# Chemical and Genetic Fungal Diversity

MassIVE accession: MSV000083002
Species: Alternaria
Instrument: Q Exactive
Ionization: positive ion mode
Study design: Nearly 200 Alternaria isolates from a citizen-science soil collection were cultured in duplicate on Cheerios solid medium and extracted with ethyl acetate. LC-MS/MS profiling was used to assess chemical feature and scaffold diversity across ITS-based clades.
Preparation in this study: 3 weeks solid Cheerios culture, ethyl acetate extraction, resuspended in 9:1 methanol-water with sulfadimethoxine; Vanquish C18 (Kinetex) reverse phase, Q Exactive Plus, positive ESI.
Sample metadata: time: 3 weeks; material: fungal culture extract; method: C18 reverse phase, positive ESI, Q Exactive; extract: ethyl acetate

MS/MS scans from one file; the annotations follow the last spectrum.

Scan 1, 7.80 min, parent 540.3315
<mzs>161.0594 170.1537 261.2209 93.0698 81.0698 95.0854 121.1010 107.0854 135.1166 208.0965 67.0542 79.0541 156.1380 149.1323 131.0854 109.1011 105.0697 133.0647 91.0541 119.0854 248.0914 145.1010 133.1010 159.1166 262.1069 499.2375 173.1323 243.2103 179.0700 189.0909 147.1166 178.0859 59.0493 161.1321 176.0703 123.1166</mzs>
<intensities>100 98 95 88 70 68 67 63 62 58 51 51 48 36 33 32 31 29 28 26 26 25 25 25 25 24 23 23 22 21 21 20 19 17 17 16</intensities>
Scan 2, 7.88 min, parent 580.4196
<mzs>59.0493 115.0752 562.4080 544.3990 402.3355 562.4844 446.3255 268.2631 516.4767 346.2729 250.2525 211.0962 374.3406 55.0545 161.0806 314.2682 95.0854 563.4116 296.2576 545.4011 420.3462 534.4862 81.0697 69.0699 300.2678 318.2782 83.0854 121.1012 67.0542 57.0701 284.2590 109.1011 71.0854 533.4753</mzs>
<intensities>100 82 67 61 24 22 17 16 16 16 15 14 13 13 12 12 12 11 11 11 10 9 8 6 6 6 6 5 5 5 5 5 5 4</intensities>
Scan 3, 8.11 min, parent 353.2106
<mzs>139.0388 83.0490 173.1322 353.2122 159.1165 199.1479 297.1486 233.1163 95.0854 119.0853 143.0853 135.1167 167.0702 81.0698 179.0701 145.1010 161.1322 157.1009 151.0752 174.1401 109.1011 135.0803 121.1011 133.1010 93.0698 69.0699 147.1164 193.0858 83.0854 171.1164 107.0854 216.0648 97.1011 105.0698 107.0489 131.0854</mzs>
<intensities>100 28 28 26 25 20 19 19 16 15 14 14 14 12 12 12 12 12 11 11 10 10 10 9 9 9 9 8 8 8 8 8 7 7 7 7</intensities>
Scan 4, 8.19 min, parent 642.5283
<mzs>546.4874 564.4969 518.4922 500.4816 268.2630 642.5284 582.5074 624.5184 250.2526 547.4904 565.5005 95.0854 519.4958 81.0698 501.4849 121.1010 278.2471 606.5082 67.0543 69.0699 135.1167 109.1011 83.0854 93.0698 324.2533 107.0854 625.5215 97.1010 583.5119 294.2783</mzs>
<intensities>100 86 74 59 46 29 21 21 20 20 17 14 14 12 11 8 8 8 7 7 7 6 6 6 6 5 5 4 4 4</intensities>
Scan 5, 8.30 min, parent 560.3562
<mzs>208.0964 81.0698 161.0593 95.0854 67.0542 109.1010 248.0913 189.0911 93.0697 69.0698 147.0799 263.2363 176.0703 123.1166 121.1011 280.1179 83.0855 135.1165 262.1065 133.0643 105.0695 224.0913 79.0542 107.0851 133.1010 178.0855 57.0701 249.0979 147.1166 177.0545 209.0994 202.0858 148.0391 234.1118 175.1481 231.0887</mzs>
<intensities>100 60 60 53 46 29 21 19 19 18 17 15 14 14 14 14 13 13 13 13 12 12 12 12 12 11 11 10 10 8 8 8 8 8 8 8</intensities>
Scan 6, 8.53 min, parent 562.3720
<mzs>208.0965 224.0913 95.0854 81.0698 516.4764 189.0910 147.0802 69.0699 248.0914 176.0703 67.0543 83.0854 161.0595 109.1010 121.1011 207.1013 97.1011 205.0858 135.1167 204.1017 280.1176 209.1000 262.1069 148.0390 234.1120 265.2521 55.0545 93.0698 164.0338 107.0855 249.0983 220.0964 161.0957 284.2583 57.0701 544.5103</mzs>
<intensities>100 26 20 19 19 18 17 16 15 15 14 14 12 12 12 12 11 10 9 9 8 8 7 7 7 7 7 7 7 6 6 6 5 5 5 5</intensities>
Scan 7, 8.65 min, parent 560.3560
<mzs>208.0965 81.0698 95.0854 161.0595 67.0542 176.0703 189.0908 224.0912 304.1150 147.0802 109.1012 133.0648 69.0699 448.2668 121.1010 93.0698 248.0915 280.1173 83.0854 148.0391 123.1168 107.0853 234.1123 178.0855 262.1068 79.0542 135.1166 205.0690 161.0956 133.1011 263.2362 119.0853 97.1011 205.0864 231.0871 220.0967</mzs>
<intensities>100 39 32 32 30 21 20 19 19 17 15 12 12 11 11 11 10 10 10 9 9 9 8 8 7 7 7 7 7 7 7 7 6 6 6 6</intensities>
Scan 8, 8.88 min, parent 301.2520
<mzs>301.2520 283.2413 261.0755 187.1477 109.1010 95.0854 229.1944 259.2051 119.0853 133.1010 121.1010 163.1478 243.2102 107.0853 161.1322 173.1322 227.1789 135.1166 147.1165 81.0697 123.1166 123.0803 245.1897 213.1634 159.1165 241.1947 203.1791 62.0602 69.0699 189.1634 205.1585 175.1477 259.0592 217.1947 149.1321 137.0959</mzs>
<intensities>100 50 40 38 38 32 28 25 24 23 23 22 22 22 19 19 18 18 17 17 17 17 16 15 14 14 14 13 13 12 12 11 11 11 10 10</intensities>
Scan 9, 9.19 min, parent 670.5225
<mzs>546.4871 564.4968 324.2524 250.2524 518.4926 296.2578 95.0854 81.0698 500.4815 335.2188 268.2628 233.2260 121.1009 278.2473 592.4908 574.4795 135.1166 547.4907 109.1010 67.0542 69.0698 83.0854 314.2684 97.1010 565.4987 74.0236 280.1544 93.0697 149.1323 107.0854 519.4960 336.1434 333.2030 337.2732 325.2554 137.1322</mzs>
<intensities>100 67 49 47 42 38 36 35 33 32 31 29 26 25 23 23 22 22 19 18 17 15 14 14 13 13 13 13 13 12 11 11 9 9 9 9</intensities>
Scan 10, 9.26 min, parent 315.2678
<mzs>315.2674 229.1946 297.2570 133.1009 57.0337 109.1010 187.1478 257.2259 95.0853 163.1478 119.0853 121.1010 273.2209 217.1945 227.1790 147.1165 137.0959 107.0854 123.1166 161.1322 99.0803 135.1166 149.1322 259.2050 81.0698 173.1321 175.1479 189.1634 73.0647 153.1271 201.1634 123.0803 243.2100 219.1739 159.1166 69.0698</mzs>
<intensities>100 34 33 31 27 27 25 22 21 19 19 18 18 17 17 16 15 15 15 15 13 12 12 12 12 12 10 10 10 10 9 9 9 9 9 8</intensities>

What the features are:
1 (540.3315): Composition C32H46NO6+; not identified further. Another ion of the same compound would help confirm this. Confidence 0.94.
Assigned peaks: 59.0493 = C3H7O+; 67.0542 = C5H7+; 79.0541 = C6H7+; 81.0698 = C6H9+; 91.0541 = C7H7+; 93.0698 = C7H9+; 95.0854 = C7H11+; 105.0697 = C8H9+; 107.0854 = C8H11+; 109.1011 = C8H13+; 119.0854 = C9H11+; 123.1166 = C9H15+; 131.0854 = C10H11+; 133.0647 = C9H9O+; 133.1010 = C10H13+; 135.1166 = C10H15+; 145.1010 = C11H13+; 147.1166 = C11H15+; 149.1323 = C11H17+; 156.1380 = C9H18NO+; 159.1166 = C12H15+; 161.0594 = C10H9O2+; 161.1321 = C12H17+; 170.1537 = C10H20NO+; 173.1323 = C13H17+; 176.0703 = C10H10NO2+; 178.0859 = C10H12NO2+; 179.0700 = C10H11O3+; 189.0909 = C12H13O2+; 208.0965 = C11H14NO3+; 243.2103 = C18H27+; 248.0914 = C13H14NO4+; 261.2209 = C18H29O+; 262.1069 = C14H16NO4+
2 (580.4196): Composition C33H58NO7+; not identified further.
Assigned peaks: 55.0545 = C4H7+; 57.0701 = C4H9+; 59.0493 = C3H7O+; 67.0542 = C5H7+; 69.0699 = C5H9+; 71.0854 = C5H11+; 81.0697 = C6H9+; 83.0854 = C6H11+; 95.0854 = C7H11+; 109.1011 = C8H13+; 115.0752 = C6H11O2+; 161.0806 = C7H13O4+; 211.0962 = C11H15O4+; 250.2525 = C17H32N+; 268.2631 = C17H34NO+; 284.2590 = C17H34NO2+; 296.2576 = C18H34NO2+; 300.2678 = C21H34N+; 314.2682 = C18H36NO3+; 318.2782 = C21H36NO+; 346.2729 = C22H36NO2+; 374.3406 = C25H44NO+; 402.3355 = C26H44NO2+; 420.3462 = C26H46NO3+; 446.3255 = C27H44NO4+; 544.3990 = C33H54NO5+ loss of 2 H2O; 562.4080 = C33H56NO6+ loss of H2O
3 (353.2106): Composition C23H29O3+; not identified further. Confidence 1.00.
Assigned peaks: 69.0699 = C5H9+; 81.0698 = C6H9+; 83.0490 = C5H7O+; 83.0854 = C6H11+; 93.0698 = C7H9+; 95.0854 = C7H11+; 97.1011 = C7H13+; 105.0698 = C8H9+; 107.0489 = C7H7O+; 107.0854 = C8H11+; 109.1011 = C8H13+; 119.0853 = C9H11+; 131.0854 = C10H11+; 133.1010 = C10H13+; 135.0803 = C9H11O+; 135.1167 = C10H15+; 139.0388 = C7H7O3+; 143.0853 = C11H11+; 145.1010 = C11H13+; 147.1164 = C11H15+; 151.0752 = C9H11O2+; 157.1009 = C12H13+; 159.1165 = C12H15+; 161.1322 = C12H17+; 167.0702 = C9H11O3+; 171.1164 = C13H15+; 173.1322 = C13H17+; 174.1401 = C13H18+•; 179.0701 = C10H11O3+; 193.0858 = C11H13O3+; 199.1479 = C15H19+; 233.1163 = C14H17O3+; 297.1486 = C19H21O3+ loss of C4H8; 353.2122 = C23H29O3+ precursor
4 (642.5283): Ion formula probably C37H72NO7+. Confidence 0.81.
Assigned peaks: 67.0543 = C5H7+; 69.0699 = C5H9+; 81.0698 = C6H9+; 83.0854 = C6H11+; 93.0698 = C7H9+; 95.0854 = C7H11+; 97.1010 = C7H13+; 107.0854 = C8H11+; 109.1011 = C8H13+; 135.1167 = C10H15+; 250.2526 = C17H32N+; 268.2630 = C17H34NO+; 278.2471 = C18H32NO+; 294.2783 = C19H36NO+; 324.2533 = C19H34NO3+; 500.4816 = C34H62NO+; 518.4922 = C34H64NO2+; 546.4874 = C35H64NO3+ loss of C2H8O4; 564.4969 = C35H66NO4+ loss of C2H6O3; 582.5074 = C35H68NO5+ loss of C2H4O2; 606.5082 = C37H68NO5+ loss of 2 H2O; 624.5184 = C37H70NO6+ loss of H2O; 642.5284 = C37H72NO7+ precursor
5 (560.3562): Composition C32H50NO7+; not identified further. Confidence 0.93.
Assigned peaks: 57.0701 = C4H9+; 67.0542 = C5H7+; 69.0698 = C5H9+; 79.0542 = C6H7+; 81.0698 = C6H9+; 83.0855 = C6H11+; 93.0697 = C7H9+; 95.0854 = C7H11+; 105.0695 = C8H9+; 107.0851 = C8H11+; 109.1010 = C8H13+; 123.1166 = C9H15+; 133.0643 = C9H9O+; 133.1010 = C10H13+; 135.1165 = C10H15+; 147.0799 = C10H11O+; 147.1166 = C11H15+; 148.0391 = C8H6NO2+; 161.0593 = C10H9O2+; 175.1481 = C13H19+; 176.0703 = C10H10NO2+; 177.0545 = C10H9O3+; 178.0855 = C10H12NO2+; 189.0911 = C12H13O2+; 202.0858 = C12H12NO2+; 208.0964 = C11H14NO3+; 224.0913 = C11H14NO4+; 234.1118 = C13H16NO3+; 248.0913 = C13H14NO4+; 262.1065 = C14H16NO4+; 263.2363 = C18H31O+; 280.1179 = C14H18NO5+
6 (562.3720): Composition C32H52NO7+; not identified further.
Assigned peaks: 55.0545 = C4H7+; 57.0701 = C4H9+; 67.0543 = C5H7+; 69.0699 = C5H9+; 81.0698 = C6H9+; 83.0854 = C6H11+; 93.0698 = C7H9+; 95.0854 = C7H11+; 97.1011 = C7H13+; 107.0855 = C8H11+; 109.1010 = C8H13+; 135.1167 = C10H15+; 147.0802 = C10H11O+; 148.0390 = C8H6NO2+; 161.0595 = C10H9O2+; 161.0957 = C11H13O+; 164.0338 = C8H6NO3+; 176.0703 = C10H10NO2+; 189.0910 = C12H13O2+; 204.1017 = C12H14NO2+; 205.0858 = C12H13O3+; 207.1013 = C12H15O3+; 208.0965 = C11H14NO3+; 220.0964 = C12H14NO3+; 224.0913 = C11H14NO4+; 234.1120 = C13H16NO3+; 248.0914 = C13H14NO4+; 262.1069 = C14H16NO4+; 265.2521 = C18H33O+; 280.1176 = C14H18NO5+; 284.2583 = C17H34NO2+
7 (560.3560): Composition C32H50NO7+; not identified further.
Assigned peaks: 67.0542 = C5H7+; 69.0699 = C5H9+; 79.0542 = C6H7+; 81.0698 = C6H9+; 83.0854 = C6H11+; 93.0698 = C7H9+; 95.0854 = C7H11+; 97.1011 = C7H13+; 107.0853 = C8H11+; 109.1012 = C8H13+; 119.0853 = C9H11+; 123.1168 = C9H15+; 133.0648 = C9H9O+; 133.1011 = C10H13+; 135.1166 = C10H15+; 147.0802 = C10H11O+; 148.0391 = C8H6NO2+; 161.0595 = C10H9O2+; 161.0956 = C11H13O+; 176.0703 = C10H10NO2+; 178.0855 = C10H12NO2+; 189.0908 = C12H13O2+; 205.0864 = C12H13O3+; 208.0965 = C11H14NO3+; 220.0967 = C12H14NO3+; 224.0912 = C11H14NO4+; 234.1123 = C13H16NO3+; 248.0915 = C13H14NO4+; 262.1068 = C14H16NO4+; 263.2362 = C18H31O+; 280.1173 = C14H18NO5+
8 (301.2520): Composition C21H33O+; not identified further.
Assigned peaks: 69.0699 = C5H9+; 81.0697 = C6H9+; 95.0854 = C7H11+; 107.0853 = C8H11+; 109.1010 = C8H13+; 119.0853 = C9H11+; 123.0803 = C8H11O+; 123.1166 = C9H15+; 133.1010 = C10H13+; 135.1166 = C10H15+; 137.0959 = C9H13O+; 147.1165 = C11H15+; 149.1321 = C11H17+; 159.1165 = C12H15+; 161.1322 = C12H17+; 163.1478 = C12H19+; 173.1322 = C13H17+; 175.1477 = C13H19+; 187.1477 = C14H19+; 189.1634 = C14H21+; 203.1791 = C15H23+ loss of C6H10O; 205.1585 = C14H21O+ loss of C7H12; 213.1634 = C16H21+ loss of C5H12O; 217.1947 = C16H25+ loss of C5H8O; 227.1789 = C17H23+ loss of C4H10O; 229.1944 = C17H25+ loss of C4H8O; 241.1947 = C18H25+ loss of C3H8O; 243.2102 = C18H27+ loss of C3H6O; 245.1897 = C17H25O+ loss of C4H8; 259.2051 = C18H27O+ loss of C3H6; 283.2413 = C21H31+ loss of H2O; 301.2520 = C21H33O+ precursor
9 (670.5225): Likely formula C38H71NO8 ([M+H]+, ion C38H72NO8+). Class: Carboxylic acids and derivatives. Confidence 0.97.
Assigned peaks: 67.0542 = C5H7+; 69.0698 = C5H9+; 74.0236 = C2H4NO2+; 81.0698 = C6H9+; 83.0854 = C6H11+; 93.0697 = C7H9+; 95.0854 = C7H11+; 97.1010 = C7H13+; 107.0854 = C8H11+; 109.1010 = C8H13+; 135.1166 = C10H15+; 137.1322 = C10H17+; 149.1323 = C11H17+; 233.2260 = C17H29+; 250.2524 = C17H32N+; 268.2628 = C17H34NO+; 278.2473 = C18H32NO+; 280.1544 = C15H22NO4+; 296.2578 = C18H34NO2+; 314.2684 = C18H36NO3+; 324.2524 = C19H34NO3+; 337.2732 = C21H37O3+; 500.4815 = C34H62NO+; 518.4926 = C34H64NO2+; 546.4871 = C35H64NO3+; 564.4968 = C35H66NO4+
10 (315.2678): Composition C22H35O+; not identified further.
Ranked candidates for C22H34O [M+H]+: C=CC1(C)CC=C2C(CCC3C(C)(C(=O)CC)CCCC23C)C1 (0.12); none of these (0.88)
Assigned peaks: 57.0337 = C3H5O+; 69.0698 = C5H9+; 73.0647 = C4H9O+; 81.0698 = C6H9+; 95.0853 = C7H11+; 99.0803 = C6H11O+; 107.0854 = C8H11+; 109.1010 = C8H13+; 119.0853 = C9H11+; 123.0803 = C8H11O+; 123.1166 = C9H15+; 133.1009 = C10H13+; 135.1166 = C10H15+; 137.0959 = C9H13O+; 147.1165 = C11H15+; 149.1322 = C11H17+; 153.1271 = C10H17O+; 159.1166 = C12H15+; 161.1322 = C12H17+; 163.1478 = C12H19+; 173.1321 = C13H17+; 175.1479 = C13H19+; 187.1478 = C14H19+; 189.1634 = C14H21+; 201.1634 = C15H21+; 217.1945 = C16H25+ loss of C6H10O; 219.1739 = C15H23O+ loss of C7H12; 227.1790 = C17H23+ loss of C5H12O; 229.1946 = C17H25+ loss of C5H10O; 243.2100 = C18H27+ loss of C4H8O; 257.2259 = C19H29+ loss of C3H6O; 259.2050 = C18H27O+ loss of C4H8; 273.2209 = C19H29O+ loss of C3H6; 297.2570 = C22H33+ loss of H2O; 315.2674 = C22H35O+ precursor
